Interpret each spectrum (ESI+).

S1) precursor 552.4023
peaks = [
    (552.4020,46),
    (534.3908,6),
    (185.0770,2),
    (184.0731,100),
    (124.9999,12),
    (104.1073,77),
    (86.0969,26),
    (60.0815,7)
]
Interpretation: Level 3: LPC 20:0 | C28H58NO7P | [M+H]+. Retention time: 385 s.
Peak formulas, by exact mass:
- m/z 60.0815 C3H10N+
- m/z 86.0969 C5H12N+
- m/z 104.1073 C5H14NO+
- m/z 124.9999 C2H6O4P+
- m/z 184.0731 C5H15NO4P+
- m/z 552.4020 precursor

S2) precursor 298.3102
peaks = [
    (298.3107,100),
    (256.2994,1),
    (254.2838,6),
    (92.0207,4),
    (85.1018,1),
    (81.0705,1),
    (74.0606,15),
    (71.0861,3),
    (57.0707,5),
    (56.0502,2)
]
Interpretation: Ion formula C19H40NO+; adduct and structure open. (p = 1.00). Retention time: 432 s.
Peak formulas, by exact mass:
- m/z 56.0502 C3H6N+
- m/z 57.0707 C4H9+
- m/z 71.0861 C5H11+
- m/z 74.0606 C3H8NO+
- m/z 81.0705 C6H9+
- m/z 85.1018 C6H13+
- m/z 298.3107 precursor

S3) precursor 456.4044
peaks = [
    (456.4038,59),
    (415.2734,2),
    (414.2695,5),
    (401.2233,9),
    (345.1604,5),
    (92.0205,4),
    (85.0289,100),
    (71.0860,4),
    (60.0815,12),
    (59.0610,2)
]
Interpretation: Fragments are those of a acylcarnitine. Mass fits CAR 20:0, C27H53NO4, as [M+H]+. Retention time: 368 s.
Peak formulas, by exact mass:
- m/z 60.0815 C3H10N+
- m/z 85.0289 C4H5O2+
- m/z 456.4038 precursor

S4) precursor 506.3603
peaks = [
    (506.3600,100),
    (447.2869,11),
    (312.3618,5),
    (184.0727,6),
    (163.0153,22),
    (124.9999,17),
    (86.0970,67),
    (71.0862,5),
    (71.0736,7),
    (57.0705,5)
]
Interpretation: Ion formula C26H53NO6P+; adduct and structure open. Likely class: Glycerophospholipids. (p = 1.00). Retention time: 322 s.
Peak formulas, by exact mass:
- m/z 57.0705 C4H9+
- m/z 71.0862 C5H11+
- m/z 86.0970 C5H12N+
- m/z 124.9999 C2H6O4P+
- m/z 163.0153 C5H8O4P+
- m/z 447.2869 C23H44O6P+ loss of C3H9N
- m/z 506.3600 precursor

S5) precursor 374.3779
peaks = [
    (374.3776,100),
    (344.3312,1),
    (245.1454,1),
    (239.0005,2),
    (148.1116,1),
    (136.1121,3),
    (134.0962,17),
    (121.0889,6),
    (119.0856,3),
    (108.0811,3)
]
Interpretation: Ion formula C26H48N+; adduct and structure open. (p = 1.00). Retention time: 438 s.
Peak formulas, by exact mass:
- m/z 108.0811 C7H10N+
- m/z 119.0856 C9H11+
- m/z 121.0889 C8H11N+•
- m/z 134.0962 C9H12N+
- m/z 136.1121 C9H14N+
- m/z 148.1116 C10H14N+
- m/z 344.3312 C24H42N+ loss of C2H6
- m/z 374.3776 precursor

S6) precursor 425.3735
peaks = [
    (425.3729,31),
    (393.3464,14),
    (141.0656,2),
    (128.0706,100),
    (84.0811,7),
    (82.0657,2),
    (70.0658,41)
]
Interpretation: Ion C25H49N2O3+, likely [M+H]+ of C25H48N2O3; structure open. (p = 0.96). Retention time: 473 s.
Peak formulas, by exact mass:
- m/z 70.0658 C4H8N+
- m/z 84.0811 C5H10N+
- m/z 128.0706 C6H10NO2+
- m/z 425.3729 precursor
Structure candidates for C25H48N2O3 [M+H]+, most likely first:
- CCCCCCCCCCCCCCCCCCNC(=O)C1CCCN1C(=O)OC (in silico): 16%
- other: 84%

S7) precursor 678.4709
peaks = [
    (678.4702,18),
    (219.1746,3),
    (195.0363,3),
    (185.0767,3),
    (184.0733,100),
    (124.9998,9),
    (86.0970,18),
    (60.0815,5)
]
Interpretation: Ion formula C35H69NO9P+; adduct and structure open. Likely class: Glycerophospholipids. (p = 0.98). Retention time: 347 s.
Peak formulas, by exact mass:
- m/z 60.0815 C3H10N+
- m/z 86.0970 C5H12N+
- m/z 124.9998 C2H6O4P+
- m/z 184.0733 C5H15NO4P+
- m/z 678.4702 precursor

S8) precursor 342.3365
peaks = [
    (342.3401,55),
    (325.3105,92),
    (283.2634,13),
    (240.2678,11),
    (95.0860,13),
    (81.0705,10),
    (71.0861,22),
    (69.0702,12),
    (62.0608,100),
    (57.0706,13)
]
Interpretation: N-acylethanolamine; NAE 19:0; C21H43NO2; [M+H]+. Retention time: 379 s.
Peak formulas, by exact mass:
- m/z 57.0706 C4H9+
- m/z 62.0608 C2H8NO+
- m/z 69.0702 C5H9+
- m/z 71.0861 C5H11+
- m/z 81.0705 C6H9+
- m/z 95.0860 C7H11+
- m/z 283.2634 C18H35O2+ loss of C3H9N
- m/z 325.3105 C21H41O2+ loss of NH3
- m/z 342.3401 precursor

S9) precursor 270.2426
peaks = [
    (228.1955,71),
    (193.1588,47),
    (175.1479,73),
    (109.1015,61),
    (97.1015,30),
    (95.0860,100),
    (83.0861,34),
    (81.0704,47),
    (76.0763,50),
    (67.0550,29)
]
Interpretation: Ion formula C16H32NO2+; adduct and structure open. (p = 0.90). Retention time: 342 s.
Peak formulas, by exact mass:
- m/z 67.0550 C5H7+
- m/z 76.0763 C3H10NO+
- m/z 81.0704 C6H9+
- m/z 83.0861 C6H11+
- m/z 95.0860 C7H11+
- m/z 97.1015 C7H13+
- m/z 109.1015 C8H13+
- m/z 175.1479 C13H19+ loss of C3H13NO2
- m/z 193.1588 C13H21O+ loss of C3H11NO
- m/z 228.1955 C13H26NO2+ loss of C3H6

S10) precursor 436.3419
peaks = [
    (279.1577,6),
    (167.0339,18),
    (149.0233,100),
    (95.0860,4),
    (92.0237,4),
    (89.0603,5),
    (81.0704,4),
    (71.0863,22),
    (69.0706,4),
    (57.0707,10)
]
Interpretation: Ion C26H46NO4+, likely [M+NH4]+ of C26H42O4; structure open. (p = 0.90). Retention time: 410 s.
Peak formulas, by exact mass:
- m/z 57.0707 C4H9+
- m/z 71.0863 C5H11+
- m/z 95.0860 C7H11+
- m/z 149.0233 C8H5O3+
- m/z 167.0339 C8H7O4+
Structure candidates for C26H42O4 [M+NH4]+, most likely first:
- Dinonyl phthalate, CCCCCCCCCOC(=O)c1ccccc1C(=O)OCCCCCCCCC: 11%
- Octyl decyl phthalate, CCCCCCCCCCOC(=O)c1ccccc1C(=O)OCCCCCCCC: 5%
- 1-O-heptyl 2-O-undecyl benzene-1,2-dicarboxylate, CCCCCCCCCCCOC(=O)c1ccccc1C(=O)OCCCCCCC: 4%
- bis(2-ethylheptyl) benzene-1,2-dicarboxylate, CCCCCC(CC)COC(=O)c1ccccc1C(=O)OCC(CC)CCCCC: 3%
- other: 77%

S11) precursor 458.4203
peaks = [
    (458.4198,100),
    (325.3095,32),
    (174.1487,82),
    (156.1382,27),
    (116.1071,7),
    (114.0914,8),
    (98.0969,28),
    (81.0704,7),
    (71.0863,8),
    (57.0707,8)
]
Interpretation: Ion formula C27H56NO4+; adduct and structure open. Likely class: Fatty Acyls. (p = 0.98). Retention time: 482 s.
Peak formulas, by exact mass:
- m/z 57.0707 C4H9+
- m/z 71.0863 C5H11+
- m/z 81.0704 C6H9+
- m/z 98.0969 C6H12N+
- m/z 114.0914 C6H12NO+
- m/z 116.1071 C6H14NO+
- m/z 156.1382 C9H18NO+
- m/z 174.1487 C9H20NO2+
- m/z 458.4198 precursor

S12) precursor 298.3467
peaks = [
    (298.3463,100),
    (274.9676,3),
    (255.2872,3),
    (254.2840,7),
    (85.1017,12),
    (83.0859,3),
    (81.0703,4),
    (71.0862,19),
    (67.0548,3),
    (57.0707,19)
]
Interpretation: Ion formula C20H44N+; adduct and structure open. (p = 0.96). Retention time: 407 s.
Peak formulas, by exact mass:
- m/z 57.0707 C4H9+
- m/z 71.0862 C5H11+
- m/z 83.0859 C6H11+
- m/z 85.1017 C6H13+
- m/z 254.2840 C17H36N+ loss of C3H8
- m/z 298.3463 precursor

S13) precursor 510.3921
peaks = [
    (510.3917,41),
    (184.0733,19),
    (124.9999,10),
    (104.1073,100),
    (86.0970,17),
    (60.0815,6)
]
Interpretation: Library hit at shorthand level: LPC O-18:0 | C26H56NO6P | [M+H]+. Branching and the place of the chain on the backbone are not determined. Retention time: 341 s.
Peak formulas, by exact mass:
- m/z 60.0815 C3H10N+
- m/z 86.0970 C5H12N+
- m/z 104.1073 C5H14NO+
- m/z 124.9999 C2H6O4P+
- m/z 184.0733 C5H15NO4P+
- m/z 510.3917 precursor

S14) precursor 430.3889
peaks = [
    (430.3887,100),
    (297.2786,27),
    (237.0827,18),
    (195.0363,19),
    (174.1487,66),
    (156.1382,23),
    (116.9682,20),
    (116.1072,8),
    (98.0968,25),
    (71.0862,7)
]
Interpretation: Ion C25H52NO4+, likely [M+H]+ of C25H51NO4; structure open. Likely class: Fatty Acyls. (p = 0.93). Retention time: 369 s.
Peak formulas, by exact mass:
- m/z 71.0862 C5H11+
- m/z 98.0968 C6H12N+
- m/z 116.1072 C6H14NO+
- m/z 156.1382 C9H18NO+
- m/z 174.1487 C9H20NO2+
- m/z 430.3887 precursor
Structure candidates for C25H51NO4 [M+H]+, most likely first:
- CCCCCCCCCCCCCCCC(=O)OC(C)CN(CC(C)O)CC(C)O (in silico): 19%
- other: 81%

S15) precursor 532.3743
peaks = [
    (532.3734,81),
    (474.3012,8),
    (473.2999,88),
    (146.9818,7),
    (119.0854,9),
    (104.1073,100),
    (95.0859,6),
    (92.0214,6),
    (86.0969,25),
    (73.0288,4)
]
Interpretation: C26H56NO6P, seen as [M+Na]+: LPC O-18:0. Compound class: ether lysophosphatidylcholine. Retention time: 338 s.
Peak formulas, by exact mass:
- m/z 86.0969 C5H12N+
- m/z 104.1073 C5H14NO+
- m/z 146.9818 C2H5NaO4P+
- m/z 532.3734 precursor

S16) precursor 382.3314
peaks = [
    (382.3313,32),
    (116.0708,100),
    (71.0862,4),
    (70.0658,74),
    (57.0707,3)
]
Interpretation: Ion C23H44NO3+, likely [M+H]+ of C23H43NO3; structure open. (p = 0.94). Retention time: 407 s.
Peak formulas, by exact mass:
- m/z 70.0658 C4H8N+
- m/z 71.0862 C5H11+
- m/z 116.0708 C5H10NO2+
- m/z 382.3313 precursor
Structure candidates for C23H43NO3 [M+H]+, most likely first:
- N-Stearoyl proline, CCCCCCCCCCCCCCCCCC(=O)N1CCCC1C(=O)O: 43%
- other: 57%

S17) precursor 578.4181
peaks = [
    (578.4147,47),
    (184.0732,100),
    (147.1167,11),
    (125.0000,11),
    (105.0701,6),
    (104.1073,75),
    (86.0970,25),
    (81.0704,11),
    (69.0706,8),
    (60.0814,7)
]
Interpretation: Fragments are those of a lysophosphatidylcholine. Mass fits LPC 22:1, C30H60NO7P, as [M+H]+. Retention time: 383 s.
Peak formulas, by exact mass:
- m/z 60.0814 C3H10N+
- m/z 69.0706 C5H9+
- m/z 81.0704 C6H9+
- m/z 86.0970 C5H12N+
- m/z 104.1073 C5H14NO+
- m/z 105.0701 C8H9+
- m/z 125.0000 C2H6O4P+
- m/z 147.1167 C11H15+
- m/z 184.0732 C5H15NO4P+
- m/z 578.4147 precursor

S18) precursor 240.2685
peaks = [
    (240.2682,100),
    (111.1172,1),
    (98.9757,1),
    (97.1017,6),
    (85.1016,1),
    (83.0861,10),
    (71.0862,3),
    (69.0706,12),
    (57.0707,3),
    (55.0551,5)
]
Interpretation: Ion formula C16H34N+; adduct and structure open. (p = 1.00). Retention time: 328 s.
Peak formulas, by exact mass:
- m/z 55.0551 C4H7+
- m/z 57.0707 C4H9+
- m/z 69.0706 C5H9+
- m/z 71.0862 C5H11+
- m/z 83.0861 C6H11+
- m/z 85.1016 C6H13+
- m/z 97.1017 C7H13+
- m/z 111.1172 C8H15+
- m/z 240.2682 precursor

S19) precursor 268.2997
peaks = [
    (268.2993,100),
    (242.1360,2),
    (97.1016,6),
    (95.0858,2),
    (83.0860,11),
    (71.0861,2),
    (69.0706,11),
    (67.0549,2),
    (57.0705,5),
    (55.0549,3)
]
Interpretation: Ion formula C18H38N+; adduct and structure open. (p = 1.00). Retention time: 377 s.
Peak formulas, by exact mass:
- m/z 55.0549 C4H7+
- m/z 57.0705 C4H9+
- m/z 67.0549 C5H7+
- m/z 69.0706 C5H9+
- m/z 71.0861 C5H11+
- m/z 83.0860 C6H11+
- m/z 95.0858 C7H11+
- m/z 97.1016 C7H13+
- m/z 268.2993 precursor

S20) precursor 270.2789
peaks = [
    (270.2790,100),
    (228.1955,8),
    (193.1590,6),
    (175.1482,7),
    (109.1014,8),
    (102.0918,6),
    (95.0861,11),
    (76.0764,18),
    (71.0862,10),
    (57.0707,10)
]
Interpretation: Ion formula C17H36NO+; adduct and structure open. (p = 0.94). Retention time: 327 s.
Peak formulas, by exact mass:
- m/z 57.0707 C4H9+
- m/z 71.0862 C5H11+
- m/z 76.0764 C3H10NO+
- m/z 95.0861 C7H11+
- m/z 102.0918 C5H12NO+
- m/z 109.1014 C8H13+
- m/z 270.2790 precursor

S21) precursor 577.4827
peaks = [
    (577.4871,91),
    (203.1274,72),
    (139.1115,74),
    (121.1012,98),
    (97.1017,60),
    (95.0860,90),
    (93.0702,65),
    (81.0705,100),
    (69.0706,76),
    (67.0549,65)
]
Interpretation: Ion formula C36H65O5+; adduct and structure open. (p = 0.94). Retention time: 410 s.
Peak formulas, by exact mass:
- m/z 67.0549 C5H7+
- m/z 69.0706 C5H9+
- m/z 81.0705 C6H9+
- m/z 93.0702 C7H9+
- m/z 95.0860 C7H11+
- m/z 97.1017 C7H13+
- m/z 121.1012 C9H13+
- m/z 139.1115 C9H15O+
- m/z 203.1274 C10H19O4+
- m/z 577.4871 precursor

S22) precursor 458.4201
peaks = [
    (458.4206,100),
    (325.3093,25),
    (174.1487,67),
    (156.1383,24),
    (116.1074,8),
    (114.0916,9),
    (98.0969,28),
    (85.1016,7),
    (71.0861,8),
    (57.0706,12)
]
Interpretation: Ion formula C27H56NO4+; adduct and structure open. Likely class: Fatty Acyls. (p = 0.98). Retention time: 432 s.
Peak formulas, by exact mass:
- m/z 57.0706 C4H9+
- m/z 71.0861 C5H11+
- m/z 85.1016 C6H13+
- m/z 98.0969 C6H12N+
- m/z 114.0916 C6H12NO+
- m/z 116.1074 C6H14NO+
- m/z 156.1383 C9H18NO+
- m/z 174.1487 C9H20NO2+
- m/z 458.4206 precursor

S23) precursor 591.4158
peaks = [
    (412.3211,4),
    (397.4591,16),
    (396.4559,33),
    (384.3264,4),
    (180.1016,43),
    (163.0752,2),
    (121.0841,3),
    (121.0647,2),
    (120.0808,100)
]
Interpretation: Ion C37H55N2O4+, likely [M+H]+ of C37H54N2O4; structure open. (p = 0.93). Retention time: 440 s.
Peak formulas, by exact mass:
- m/z 120.0808 C8H10N+
- m/z 180.1016 C10H14NO2+
- m/z 412.3211 C27H42NO2+
Structure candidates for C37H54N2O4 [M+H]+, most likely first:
- CCCCCCCCC=CCCCCCCCC(=O)NC(Cc1ccccc1)C(=O)NC(Cc1ccccc1)C(=O)OC (in silico): 17%
- other: 83%

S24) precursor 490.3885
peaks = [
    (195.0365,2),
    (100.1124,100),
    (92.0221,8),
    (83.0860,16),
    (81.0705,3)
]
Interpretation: Ion formula C30H52NO4+; adduct and structure open. (p = 0.99). Retention time: 361 s.
Peak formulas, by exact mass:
- m/z 83.0860 C6H11+
- m/z 100.1124 C6H14N+

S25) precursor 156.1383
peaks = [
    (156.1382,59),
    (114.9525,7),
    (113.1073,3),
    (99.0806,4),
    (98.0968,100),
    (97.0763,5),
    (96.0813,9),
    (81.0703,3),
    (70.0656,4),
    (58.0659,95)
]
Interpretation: Ion formula C9H18NO+; adduct and structure open. May be an in-source fragment. (p = 1.00). Retention time: 344 s.
Peak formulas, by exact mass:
- m/z 58.0659 C3H8N+ loss of C6H10O
- m/z 70.0656 C4H8N+ loss of C5H10O
- m/z 96.0813 C6H10N+ loss of C3H8O
- m/z 98.0968 C6H12N+ loss of C3H6O
- m/z 156.1382 precursor

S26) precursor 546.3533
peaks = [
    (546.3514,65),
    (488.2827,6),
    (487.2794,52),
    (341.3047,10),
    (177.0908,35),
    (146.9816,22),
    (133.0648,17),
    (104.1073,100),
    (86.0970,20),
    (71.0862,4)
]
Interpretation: C26H54NO7P, seen as [M+Na]+: LPC 18:0. Compound class: lysophosphatidylcholine. Retention time: 343 s.
Peak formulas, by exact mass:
- m/z 71.0862 C5H11+
- m/z 86.0970 C5H12N+
- m/z 104.1073 C5H14NO+
- m/z 146.9816 C2H5NaO4P+
- m/z 487.2794 C23H45NaO7P+ loss of C3H9N
- m/z 546.3514 precursor

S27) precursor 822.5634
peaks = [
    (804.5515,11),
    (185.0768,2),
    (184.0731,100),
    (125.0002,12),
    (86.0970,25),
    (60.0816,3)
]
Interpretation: Ion C46H81NO9P+, likely [M+H]+ of C46H80NO9P; structure open. Likely class: Glycerophospholipids. (p = 0.90). Retention time: 480 s.
Peak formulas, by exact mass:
- m/z 86.0970 C5H12N+
- m/z 125.0002 C2H6O4P+
- m/z 184.0731 C5H15NO4P+

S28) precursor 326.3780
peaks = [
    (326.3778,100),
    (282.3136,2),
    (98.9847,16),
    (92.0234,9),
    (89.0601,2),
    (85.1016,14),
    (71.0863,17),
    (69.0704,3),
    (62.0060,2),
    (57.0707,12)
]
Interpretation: Ion formula C22H48N+; adduct and structure open. Likely class: Organonitrogen compounds. (p = 0.99). Retention time: 454 s.
Peak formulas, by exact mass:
- m/z 57.0707 C4H9+
- m/z 69.0704 C5H9+
- m/z 71.0863 C5H11+
- m/z 85.1016 C6H13+
- m/z 326.3778 precursor

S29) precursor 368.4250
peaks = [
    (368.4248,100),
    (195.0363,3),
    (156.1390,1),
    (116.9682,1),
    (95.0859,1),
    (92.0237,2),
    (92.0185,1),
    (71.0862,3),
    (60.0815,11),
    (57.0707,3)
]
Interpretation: Ion formula C25H54N+; adduct and structure open. Likely class: Organonitrogen compounds. (p = 0.98). Retention time: 467 s.
Peak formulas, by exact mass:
- m/z 57.0707 C4H9+
- m/z 60.0815 C3H10N+
- m/z 71.0862 C5H11+
- m/z 368.4248 precursor
Structure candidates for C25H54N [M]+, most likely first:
- docosyl(trimethyl)azanium, CCCCCCCCCCCCCCCCCCCCCC[N+](C)(C)C: 30%
- other: 70%

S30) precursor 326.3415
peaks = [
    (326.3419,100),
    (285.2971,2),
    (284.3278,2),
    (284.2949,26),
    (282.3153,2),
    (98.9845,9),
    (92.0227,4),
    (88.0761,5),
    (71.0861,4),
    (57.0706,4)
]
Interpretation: Ion C21H44NO+, likely [M+H]+ of C21H43NO; structure open. Likely class: Fatty Acyls. (p = 0.97). Retention time: 478 s.
Peak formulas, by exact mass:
- m/z 57.0706 C4H9+
- m/z 71.0861 C5H11+
- m/z 88.0761 C4H10NO+
- m/z 284.2949 C18H38NO+ loss of C3H6
- m/z 326.3419 precursor
Structure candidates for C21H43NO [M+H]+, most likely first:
- N-propan-2-yloctadecanamide, CCCCCCCCCCCCCCCCCC(=O)NC(C)C: 44%
- 16-methyl-N-propan-2-ylheptadecanamide, CC(C)CCCCCCCCCCCCCCC(=O)NC(C)C: 3%
- other: 53%

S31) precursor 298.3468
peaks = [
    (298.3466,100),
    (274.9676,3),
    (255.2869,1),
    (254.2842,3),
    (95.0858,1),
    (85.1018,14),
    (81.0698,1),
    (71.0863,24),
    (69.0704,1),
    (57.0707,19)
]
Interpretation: Ion formula C20H44N+; adduct and structure open. Likely class: Organonitrogen compounds. (p = 1.00). Retention time: 355 s.
Peak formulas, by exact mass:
- m/z 57.0707 C4H9+
- m/z 69.0704 C5H9+
- m/z 71.0863 C5H11+
- m/z 85.1018 C6H13+
- m/z 254.2842 C17H36N+ loss of C3H8
- m/z 298.3466 precursor

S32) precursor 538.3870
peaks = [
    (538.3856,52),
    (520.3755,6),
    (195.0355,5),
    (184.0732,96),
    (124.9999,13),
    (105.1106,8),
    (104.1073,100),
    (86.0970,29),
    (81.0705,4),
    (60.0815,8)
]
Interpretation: LPC 19:0, C27H56NO7P, [M+H]+; lysophosphatidylcholine by its class-specific fragments. Retention time: 343 s.
Peak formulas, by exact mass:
- m/z 60.0815 C3H10N+
- m/z 81.0705 C6H9+
- m/z 86.0970 C5H12N+
- m/z 104.1073 C5H14NO+
- m/z 124.9999 C2H6O4P+
- m/z 184.0732 C5H15NO4P+
- m/z 538.3856 precursor

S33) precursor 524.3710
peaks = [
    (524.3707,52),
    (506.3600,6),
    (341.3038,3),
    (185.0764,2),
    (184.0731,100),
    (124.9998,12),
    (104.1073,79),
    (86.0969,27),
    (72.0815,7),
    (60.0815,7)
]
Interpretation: Fragments are those of a lysophosphatidylcholine. Mass fits LPC 18:0, C26H54NO7P, as [M+H]+. The spectrum gives chain length, not branching or attachment site. Retention time: 324 s.
Peak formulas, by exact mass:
- m/z 60.0815 C3H10N+
- m/z 72.0815 C4H10N+
- m/z 86.0969 C5H12N+
- m/z 104.1073 C5H14NO+
- m/z 124.9998 C2H6O4P+
- m/z 184.0731 C5H15NO4P+
- m/z 524.3707 precursor

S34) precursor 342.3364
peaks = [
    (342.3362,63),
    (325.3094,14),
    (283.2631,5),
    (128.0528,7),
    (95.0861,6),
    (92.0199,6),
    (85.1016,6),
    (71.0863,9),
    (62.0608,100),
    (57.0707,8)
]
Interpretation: Fragments are those of a N-acylethanolamine. Mass fits NAE 19:0, C21H43NO2, as [M+H]+. Branching and the place of the chain on the backbone are not determined. Retention time: 427 s.
Peak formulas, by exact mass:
- m/z 57.0707 C4H9+
- m/z 62.0608 C2H8NO+
- m/z 71.0863 C5H11+
- m/z 85.1016 C6H13+
- m/z 95.0861 C7H11+
- m/z 283.2631 C18H35O2+ loss of C3H9N
- m/z 342.3362 precursor

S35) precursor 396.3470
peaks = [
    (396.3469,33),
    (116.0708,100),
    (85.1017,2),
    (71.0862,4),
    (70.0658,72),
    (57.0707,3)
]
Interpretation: Ion C24H46NO3+, likely [M+H]+ of C24H45NO3; structure open. Likely class: Carboxylic acids and derivatives. (p = 0.94). Retention time: 456 s.
Peak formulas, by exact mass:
- m/z 70.0658 C4H8N+
- m/z 116.0708 C5H10NO2+
- m/z 396.3469 precursor
Structure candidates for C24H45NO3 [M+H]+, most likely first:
- 1-nonadecanoylpyrrolidine-2-carboxylic acid, CCCCCCCCCCCCCCCCCCC(=O)N1CCCC1C(=O)O (in silico): 21%
- other: 79%

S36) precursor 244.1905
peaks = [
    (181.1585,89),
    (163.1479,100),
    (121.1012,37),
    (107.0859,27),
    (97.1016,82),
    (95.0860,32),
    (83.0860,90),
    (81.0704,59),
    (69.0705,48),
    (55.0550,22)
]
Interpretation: Ion formula C13H26NO3+; adduct and structure open. Likely class: Fatty Acyls. (p = 1.00). Retention time: 342 s.
Peak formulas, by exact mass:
- m/z 55.0550 C4H7+
- m/z 69.0705 C5H9+
- m/z 81.0704 C6H9+
- m/z 83.0860 C6H11+
- m/z 95.0860 C7H11+
- m/z 97.1016 C7H13+
- m/z 107.0859 C8H11+
- m/z 121.1012 C9H13+
- m/z 163.1479 C12H19+ loss of CH7NO3
- m/z 181.1585 C12H21O+ loss of CH5NO2

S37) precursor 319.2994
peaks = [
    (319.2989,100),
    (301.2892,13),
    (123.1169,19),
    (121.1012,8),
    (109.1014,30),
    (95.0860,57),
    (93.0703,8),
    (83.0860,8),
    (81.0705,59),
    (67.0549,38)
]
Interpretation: Ion formula C22H39O+; adduct and structure open. (p = 1.00). Retention time: 382 s.
Peak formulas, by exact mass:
- m/z 67.0549 C5H7+
- m/z 81.0705 C6H9+
- m/z 83.0860 C6H11+
- m/z 93.0703 C7H9+
- m/z 95.0860 C7H11+
- m/z 109.1014 C8H13+
- m/z 121.1012 C9H13+
- m/z 123.1169 C9H15+
- m/z 301.2892 C22H37+ loss of H2O
- m/z 319.2989 precursor

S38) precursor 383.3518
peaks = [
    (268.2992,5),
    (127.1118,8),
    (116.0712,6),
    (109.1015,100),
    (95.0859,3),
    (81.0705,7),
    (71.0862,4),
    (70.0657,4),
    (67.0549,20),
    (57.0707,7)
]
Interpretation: Ion C24H47O3+, likely [M+H]+ of C24H46O3; structure open. Likely class: Fatty Acyls. (p = 0.91). Retention time: 395 s.
Peak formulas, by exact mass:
- m/z 57.0707 C4H9+
- m/z 67.0549 C5H7+
- m/z 71.0862 C5H11+
- m/z 81.0705 C6H9+
- m/z 109.1015 C8H13+
- m/z 127.1118 C8H15O+

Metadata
Sample origin: Homo sapiens
MS platform: Q-Exactive MS
Study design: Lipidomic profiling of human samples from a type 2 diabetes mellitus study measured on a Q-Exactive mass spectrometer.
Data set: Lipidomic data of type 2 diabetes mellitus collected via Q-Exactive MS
